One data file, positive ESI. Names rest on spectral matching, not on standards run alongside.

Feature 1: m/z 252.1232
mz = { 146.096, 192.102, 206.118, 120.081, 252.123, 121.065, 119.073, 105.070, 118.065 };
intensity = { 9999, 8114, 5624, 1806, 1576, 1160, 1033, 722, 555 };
C13H18NO4+; most likely C13H17NO4 as [M+H]+. No structure assigned. Class: Carboxylic acids and derivatives. Confidence 0.98. Retention 498 s.
Chance of each structure for C13H17NO4 [M+H]+: COC(=O)C(C)NC(Cc1ccccc1)C(=O)O (in silico), p=10% | 1-methyl hydrogen 3-phenyl-2(s),2'(s)-iminodipropionate, COC(=O)C(Cc1ccccc1)NC(C)C(=O)O, p=8% | CC(CC(=O)O)NC(Cc1ccccc1)C(=O)O (in silico), p=4% | not listed, p=78%
Fragment ions: 252.123 = C13H18NO4+ (precursor) | 206.118 = C12H16NO2+ loss of CH2O2 | 192.102 = C11H14NO2+ loss of C2H4O2 | 146.096 = C10H12N+ | 121.065 = C8H9O+ | 120.081 = C8H10N+ | 119.073 = C8H9N+• | 118.065 = C8H8N+ | 105.070 = C8H9+

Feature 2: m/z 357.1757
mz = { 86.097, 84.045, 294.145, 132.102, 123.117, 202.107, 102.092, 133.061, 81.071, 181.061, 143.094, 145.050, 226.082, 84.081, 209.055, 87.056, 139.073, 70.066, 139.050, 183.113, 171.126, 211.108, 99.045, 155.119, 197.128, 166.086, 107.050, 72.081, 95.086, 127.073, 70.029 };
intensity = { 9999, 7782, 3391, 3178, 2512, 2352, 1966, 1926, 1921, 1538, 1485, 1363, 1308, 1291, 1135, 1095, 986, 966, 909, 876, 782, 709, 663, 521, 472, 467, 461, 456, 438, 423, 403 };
C15H25N4O6+; most likely C15H24N4O6 as [M+H]+. No structure assigned. Confidence 0.96. Retention 499 s.
Fragment ions: 294.145 = C14H20N3O4+ loss of CH5NO2 | 226.082 = C9H12N3O4+ | 211.108 = C10H15N2O3+ | 209.055 = C9H9N2O4+ | 202.107 = C9H16NO4+ | 197.128 = C10H17N2O2+ | 183.113 = C9H15N2O2+ | 181.061 = C8H9N2O3+ | 166.086 = C9H12NO2+ | 155.119 = C8H15N2O+ | 145.050 = C6H9O4+ | 139.073 = C3H11N2O4+ | 139.050 = C6H7N2O2+ | 133.061 = C4H9N2O3+ | 132.102 = C6H14NO2+ | 123.117 = C9H15+ | 107.050 = C7H7O+ | 102.092 = C5H12NO+ | 99.045 = C5H7O2+ | 95.086 = C7H11+ | 87.056 = C3H7N2O+ | 86.097 = C5H12N+ | 84.081 = C5H10N+ | 84.045 = C4H6NO+ | 81.071 = C6H9+ | 72.081 = C4H10N+ | 70.066 = C4H8N+ | 70.029 = C3H4NO+

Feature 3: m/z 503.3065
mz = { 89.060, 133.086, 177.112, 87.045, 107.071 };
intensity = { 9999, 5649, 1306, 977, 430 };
[M+H]+ of undecaethylene glycol (C22H46O12); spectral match. OCCOCCOCCOCCOCCOCCOCCOCCOCCOCCOCCO No standard was run, so an isomer is possible. Retention 499 s.
Fragment ions: 177.112 = C8H17O4+ from *CCOCCOCCOCCO | 133.086 = C6H13O3+ from *CCOCCOCCO | 107.071 = C4H11O3+ from *OCCOCCO | 89.060 = C4H9O2+ from *CCOCCO | 87.045 = C4H7O2+

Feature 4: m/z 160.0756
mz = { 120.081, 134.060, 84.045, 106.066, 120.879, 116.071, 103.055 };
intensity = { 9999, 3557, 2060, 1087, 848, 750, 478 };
Composition C10H10NO+; not identified further. Confidence 0.95. Retention 500 s.
Fragment ions: 134.060 = C8H8NO+ loss of C2H2 | 106.066 = C7H8N+ loss of C3H2O | 103.055 = C8H7+ loss of C2H3NO | 84.045 = C4H6NO+ loss of C6H4

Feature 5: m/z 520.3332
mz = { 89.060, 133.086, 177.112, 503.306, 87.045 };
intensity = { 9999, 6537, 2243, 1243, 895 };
[M+NH4]+ of undecaethylene glycol (C22H46O12); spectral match. OCCOCCOCCOCCOCCOCCOCCOCCOCCOCCOCCO A positional isomer or stereoisomer could give the same spectrum. Retention 500 s.
Fragment ions: 503.306 = C22H47O12+ loss of NH3 | 177.112 = C8H17O4+ from *CCOCCOCCOCCO | 133.086 = C6H13O3+ from *CCOCCOCCO | 89.060 = C4H9O2+ from *CCOCCO | 87.045 = C4H7O2+

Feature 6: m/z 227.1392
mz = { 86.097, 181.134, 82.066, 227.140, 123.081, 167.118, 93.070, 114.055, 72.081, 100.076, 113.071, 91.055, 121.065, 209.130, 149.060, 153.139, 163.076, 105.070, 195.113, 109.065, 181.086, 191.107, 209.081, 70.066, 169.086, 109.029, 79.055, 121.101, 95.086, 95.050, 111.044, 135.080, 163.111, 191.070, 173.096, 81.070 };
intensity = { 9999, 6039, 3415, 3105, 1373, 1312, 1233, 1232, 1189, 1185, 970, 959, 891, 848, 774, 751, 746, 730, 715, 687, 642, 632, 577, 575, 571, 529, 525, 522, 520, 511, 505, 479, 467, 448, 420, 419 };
C11H19N2O3+; most likely C11H18N2O3 as [M+H]+. No structure assigned. Confidence 0.91. Retention 501 s.
Chance of each structure for C11H18N2O3 [M+H]+: cyclo(2-Hydroxy-Pro-Leu), CC(C)CC1NC(=O)C2(O)CCCN2C1=O, p=8% | CC(C)C(NC(=O)C1CCC=CN1)C(=O)O (in silico), p=5% | Staphyloamide A, CCC(C)C1NC(=O)C2(O)CCCN2C1=O, p=3% | not listed, p=84%
Fragment ions: 227.140 = C11H19N2O3+ (precursor) | 195.113 = C10H15N2O2+ loss of CH4O | 181.134 = C10H17N2O+ loss of CH2O2 | 181.086 = C10H13O3+ loss of CH6N2 | 169.086 = C9H13O3+ loss of C2H6N2 | 167.118 = C9H15N2O+ loss of C2H4O2 | 163.076 = C10H11O2+ loss of CH8N2O | 153.139 = C9H17N2+ loss of C2H2O3 | 149.060 = C9H9O2+ loss of C2H10N2O | 135.080 = C9H11O+ loss of C2H8N2O2 | 123.081 = C8H11O+ | 121.101 = C9H13+ | 121.065 = C8H9O+ | 114.055 = C5H8NO2+ | 113.071 = C5H9N2O+ | 111.044 = C6H7O2+ | 109.065 = C7H9O+ | 109.029 = C6H5O2+ | 105.070 = C8H9+ | 100.076 = C5H10NO+ | 95.086 = C7H11+ | 95.050 = C6H7O+ | 93.070 = C7H9+ | 91.055 = C7H7+ | 86.097 = C5H12N+ | 82.066 = C5H8N+ | 81.070 = C6H9+ | 79.055 = C6H7+ | 72.081 = C4H10N+ | 70.066 = C4H8N+

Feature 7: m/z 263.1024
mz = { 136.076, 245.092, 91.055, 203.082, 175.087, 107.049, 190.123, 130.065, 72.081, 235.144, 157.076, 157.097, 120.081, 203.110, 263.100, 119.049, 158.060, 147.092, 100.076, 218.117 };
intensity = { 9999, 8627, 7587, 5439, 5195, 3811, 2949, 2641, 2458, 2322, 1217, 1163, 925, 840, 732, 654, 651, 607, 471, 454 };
C13H15N2O4+; most likely C13H14N2O4 as [M+H]+. No structure assigned. Confidence 0.95. Retention 502 s.
Chance of each structure for C13H14N2O4 [M+H]+: O=C(O)CC1NC(=O)C(Cc2ccccc2)NC1=O, p=20% | not listed, p=80%
Fragment ions: 263.100 = C13H15N2O4+ (precursor) | 245.092 = C13H13N2O3+ loss of H2O | 203.082 = C11H11N2O2+ loss of C2H4O2 | 175.087 = C10H11N2O+ loss of C3H4O3 | 158.060 = C10H8NO+ | 157.076 = C10H9N2+ | 147.092 = C9H11N2+ | 136.076 = C8H10NO+ | 130.065 = C9H8N+ | 120.081 = C8H10N+ | 119.049 = C8H7O+ | 107.049 = C7H7O+ | 100.076 = C5H10NO+ | 91.055 = C7H7+ | 72.081 = C4H10N+

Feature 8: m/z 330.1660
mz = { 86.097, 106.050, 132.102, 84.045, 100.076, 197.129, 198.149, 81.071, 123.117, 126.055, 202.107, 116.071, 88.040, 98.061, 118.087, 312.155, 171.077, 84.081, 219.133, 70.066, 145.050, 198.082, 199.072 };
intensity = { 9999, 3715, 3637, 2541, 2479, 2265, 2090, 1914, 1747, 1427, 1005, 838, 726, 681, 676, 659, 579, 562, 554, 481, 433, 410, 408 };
C14H24N3O6+; most likely C14H23N3O6 as [M+H]+. No structure assigned. Confidence 0.78. Retention 505 s.
Fragment ions: 202.107 = C9H16NO4+ | 199.072 = C8H11N2O4+ | 198.149 = C11H20NO2+ | 197.129 = C10H17N2O2+ | 171.077 = C7H11N2O3+ | 145.050 = C6H9O4+ | 132.102 = C6H14NO2+ | 126.055 = C6H8NO2+ | 123.117 = C9H15+ | 118.087 = C5H12NO2+ | 116.071 = C5H10NO2+ | 106.050 = C3H8NO3+ | 100.076 = C5H10NO+ | 98.061 = C5H8NO+ | 88.040 = C3H6NO2+ | 86.097 = C5H12N+ | 84.081 = C5H10N+ | 84.045 = C4H6NO+ | 81.071 = C6H9+ | 70.066 = C4H8N+

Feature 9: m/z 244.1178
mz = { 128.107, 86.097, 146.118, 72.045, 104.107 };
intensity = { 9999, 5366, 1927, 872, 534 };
Composition C11H18NO5+; not identified further. Confidence 0.99. Retention 507 s.
Fragment ions: 146.118 = C7H16NO2+ loss of C4H2O3 | 128.107 = C7H14NO+ | 104.107 = C5H14NO+ | 86.097 = C5H12N+ | 72.045 = C3H6NO+

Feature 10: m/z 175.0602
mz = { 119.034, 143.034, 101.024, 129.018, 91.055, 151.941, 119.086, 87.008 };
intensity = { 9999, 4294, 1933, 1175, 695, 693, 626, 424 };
C7H11O5+; most likely C7H10O5 as [M+H]+. No structure assigned. Confidence 0.93. Retention 510 s.
Chance of each structure for C7H10O5 [M+H]+: dimethyl 3-oxopentanedioate, COC(=O)CC(=O)CC(=O)OC, p=52% | 3-O-[(E)-2-methoxyethenyl] 1-O-methyl propanedioate, COC=COC(=O)CC(=O)OC, p=8% | dimethyl 2-acetylpropanedioate, COC(=O)C(C(C)=O)C(=O)OC, p=4% | not listed, p=36%
Fragment ions: 143.034 = C6H7O4+ loss of CH4O | 129.018 = C5H5O4+ loss of C2H6O | 119.034 = C4H7O4+ loss of C3H4O | 101.024 = C4H5O3+ loss of C3H6O2 | 87.008 = C3H3O3+ loss of C4H8O2

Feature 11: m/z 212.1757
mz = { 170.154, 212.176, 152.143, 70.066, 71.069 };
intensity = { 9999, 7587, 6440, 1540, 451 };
C11H22N3O+; most likely C11H21N3O as [M+H]+. No structure assigned. Confidence 0.80. Retention 511 s.
Fragment ions: 212.176 = C11H22N3O+ (precursor) | 170.154 = C10H20NO+ loss of CH2N2 | 152.143 = C10H18N+ loss of CH4N2O | 70.066 = C4H8N+

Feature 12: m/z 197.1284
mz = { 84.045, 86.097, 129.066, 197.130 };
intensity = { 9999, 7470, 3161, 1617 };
Composition C10H17N2O2+; not identified further. Class: Carboxylic acids and derivatives. Confidence 0.93. Retention 512 s.
Fragment ions: 197.130 = C10H17N2O2+ (precursor) | 129.066 = C5H9N2O2+ loss of C5H8 | 86.097 = C5H12N+ | 84.045 = C4H6NO+

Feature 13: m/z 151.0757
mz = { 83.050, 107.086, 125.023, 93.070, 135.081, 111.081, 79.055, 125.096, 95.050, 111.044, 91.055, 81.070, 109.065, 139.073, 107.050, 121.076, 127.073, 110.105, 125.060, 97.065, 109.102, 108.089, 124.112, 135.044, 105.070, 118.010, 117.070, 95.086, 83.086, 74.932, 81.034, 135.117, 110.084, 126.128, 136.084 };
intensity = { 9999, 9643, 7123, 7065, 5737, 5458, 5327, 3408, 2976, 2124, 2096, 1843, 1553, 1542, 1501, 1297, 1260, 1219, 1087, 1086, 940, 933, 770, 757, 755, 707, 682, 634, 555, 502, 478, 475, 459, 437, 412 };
Composition C9H11O2+; not identified further. Confidence 1.00. Retention 512 s.
Fragment ions: 135.044 = C8H7O2+ loss of CH4 | 125.060 = C7H9O2+ loss of C2H2 | 111.044 = C6H7O2+ loss of C3H4 | 109.065 = C7H9O+ loss of C2H2O | 107.086 = C8H11+ loss of CO2 | 107.050 = C7H7O+ loss of C2H4O | 105.070 = C8H9+ loss of CH2O2 | 97.065 = C6H9O+ loss of C3H2O | 95.086 = C7H11+ loss of C2O2 | 95.050 = C6H7O+ loss of C3H4O | 93.070 = C7H9+ loss of C2H2O2 | 91.055 = C7H7+ loss of C2H4O2 | 83.050 = C5H7O+ loss of C4H4O | 81.070 = C6H9+ loss of C3H2O2 | 81.034 = C5H5O+ loss of C4H6O | 79.055 = C6H7+ loss of C3H4O2

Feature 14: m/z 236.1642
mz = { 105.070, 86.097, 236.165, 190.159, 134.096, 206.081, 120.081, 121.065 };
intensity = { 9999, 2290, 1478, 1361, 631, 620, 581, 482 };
C14H22NO2+; most likely C14H21NO2 as [M+H]+. No structure assigned. Confidence 0.99. Retention 520 s.
Fragment ions: 236.165 = C14H22NO2+ (precursor) | 190.159 = C13H20N+ loss of CH2O2 | 134.096 = C9H12N+ | 121.065 = C8H9O+ | 120.081 = C8H10N+ | 105.070 = C8H9+ | 86.097 = C5H12N+

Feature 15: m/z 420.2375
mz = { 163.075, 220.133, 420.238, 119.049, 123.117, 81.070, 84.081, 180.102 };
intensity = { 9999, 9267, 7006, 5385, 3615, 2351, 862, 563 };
C23H34NO6+; most likely C23H33NO6 as [M+H]+. No structure assigned. Confidence 0.92. Retention 522 s.
Chance of each structure for C23H33NO6 [M+H]+: Cc1ccc(C(=O)OCCN2C(C)(C)CC(OC(=O)CCC(=O)O)CC2(C)C)cc1 (in silico), p=16% | not listed, p=84%
Fragment ions: 420.238 = C23H34NO6+ (precursor) | 220.133 = C13H18NO2+ | 180.102 = C10H14NO2+ | 163.075 = C10H11O2+ | 123.117 = C9H15+ | 119.049 = C8H7O+ | 84.081 = C5H10N+ | 81.070 = C6H9+

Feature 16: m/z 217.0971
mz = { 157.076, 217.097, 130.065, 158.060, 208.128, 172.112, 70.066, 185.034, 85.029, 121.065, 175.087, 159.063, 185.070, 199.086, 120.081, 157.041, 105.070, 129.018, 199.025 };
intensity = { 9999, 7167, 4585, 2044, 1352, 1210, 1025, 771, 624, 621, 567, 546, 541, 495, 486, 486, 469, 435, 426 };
Composition C12H13N2O2+; not identified further. Confidence 1.00. Retention 523 s.
Fragment ions: 217.097 = C12H13N2O2+ (precursor) | 185.070 = C11H9N2O+ loss of CH4O | 175.087 = C10H11N2O+ loss of C2H2O | 158.060 = C10H8NO+ loss of C2H5NO | 157.076 = C10H9N2+ loss of C2H4O2 | 130.065 = C9H8N+ loss of C3H5NO2 | 121.065 = C8H9O+ loss of C4H4N2O | 120.081 = C8H10N+ loss of C4H3NO2 | 105.070 = C8H9+ | 85.029 = C4H5O2+ | 70.066 = C4H8N+

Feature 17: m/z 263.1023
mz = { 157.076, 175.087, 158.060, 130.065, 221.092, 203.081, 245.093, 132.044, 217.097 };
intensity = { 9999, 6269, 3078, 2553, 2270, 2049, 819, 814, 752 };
C13H15N2O4+; most likely C13H14N2O4 as [M+H]+. No structure assigned. Confidence 0.98. Retention 525 s.
Chance of each structure for C13H14N2O4 [M+H]+: CC(=O)N1C(C(=O)O)CC2(O)c3ccccc3NC12, p=40% | 2-acetamido-3-(2-oxo-1,3-dihydroindol-3-yl)propanoic acid, CC(=O)NC(CC1C(=O)Nc2ccccc21)C(=O)O, p=16% | not listed, p=44%
Fragment ions: 245.093 = C13H13N2O3+ loss of H2O | 221.092 = C11H13N2O3+ loss of C2H2O | 217.097 = C12H13N2O2+ loss of CH2O2 | 203.081 = C11H11N2O2+ loss of C2H4O2 | 175.087 = C10H11N2O+ loss of C3H4O3 | 158.060 = C10H8NO+ | 157.076 = C10H9N2+ | 132.044 = C8H6NO+ | 130.065 = C9H8N+

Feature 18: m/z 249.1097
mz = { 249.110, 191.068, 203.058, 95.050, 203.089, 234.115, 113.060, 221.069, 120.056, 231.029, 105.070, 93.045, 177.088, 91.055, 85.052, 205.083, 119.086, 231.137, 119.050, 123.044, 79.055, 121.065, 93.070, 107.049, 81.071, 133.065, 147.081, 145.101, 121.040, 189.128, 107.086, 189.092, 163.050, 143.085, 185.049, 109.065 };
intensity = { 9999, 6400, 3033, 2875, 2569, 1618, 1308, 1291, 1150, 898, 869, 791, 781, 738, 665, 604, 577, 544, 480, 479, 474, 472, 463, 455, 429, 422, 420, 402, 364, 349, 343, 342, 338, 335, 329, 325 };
C12H18NaO4+; most likely C12H18O4 as [M+Na]+. No structure assigned. Confidence 0.93. Retention 527 s.
Fragment ions: 249.110 = C12H18NaO4+ (precursor) | 191.068 = C9H12NaO3+ loss of C3H6O | 189.092 = C12H13O2+ loss of H5NaO2 | 177.088 = C9H14NaO2+ loss of C3H4O2 | 147.081 = C10H11O+ | 145.101 = C11H13+ | 143.085 = C11H11+ | 133.065 = C9H9O+ | 123.044 = C7H7O2+ | 121.065 = C8H9O+ | 119.086 = C9H11+ | 119.050 = C8H7O+ | 113.060 = C6H9O2+ | 109.065 = C7H9O+ | 107.086 = C8H11+ | 107.049 = C7H7O+ | 105.070 = C8H9+ | 95.050 = C6H7O+ | 93.070 = C7H9+ | 91.055 = C7H7+ | 81.071 = C6H9+ | 79.055 = C6H7+

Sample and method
Source given for the study: Streptomyces
Instrument: Q Exactive
Extract: methanol
Dataset: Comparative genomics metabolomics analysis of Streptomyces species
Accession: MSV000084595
